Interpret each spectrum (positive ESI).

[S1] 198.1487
81.0701,50 C6H9+;93.0698,57 C7H9+;95.0854,94 C7H11+;107.0855,47 C8H11+;111.0439,66 C6H7O2+;135.1166,104 C10H15+;145.1010,70 C11H13+;163.1115,114 C11H15O+;170.1538,68 C10H20NO+;198.1485,999 C11H20NO2+ (precursor)
Call: The ion is C11H20NO2+. Estimated probability 1.00. tR 1.9 min.

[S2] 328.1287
84.0556,29;96.0555,999 C4H6N3+;120.0554,40;215.0695,25;227.0700,47 C14H11O3+;242.0920,25;284.1138,36;310.1181,129 C17H16N3O3+;328.1321,274 C17H18N3O4+ (precursor)
Call: Ion formula probably C17H18N3O4+. Estimated probability 0.53. tR 2.0 min.

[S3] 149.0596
65.0388,20 C5H5+;91.0541,457 C7H7+;93.0698,17;105.0333,172 C7H5O+;119.0489,455 C8H7O+;121.0280,30 C7H5O2+;121.0644,13;121.9576,16;137.0595,145;149.0595,999 C9H9O2+ (precursor)
Call: The ion is C9H9O2+. Estimated probability 1.00. tR 2.0 min.

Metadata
Source given for the study: environmental samples
MS platform: Q Exactive
Study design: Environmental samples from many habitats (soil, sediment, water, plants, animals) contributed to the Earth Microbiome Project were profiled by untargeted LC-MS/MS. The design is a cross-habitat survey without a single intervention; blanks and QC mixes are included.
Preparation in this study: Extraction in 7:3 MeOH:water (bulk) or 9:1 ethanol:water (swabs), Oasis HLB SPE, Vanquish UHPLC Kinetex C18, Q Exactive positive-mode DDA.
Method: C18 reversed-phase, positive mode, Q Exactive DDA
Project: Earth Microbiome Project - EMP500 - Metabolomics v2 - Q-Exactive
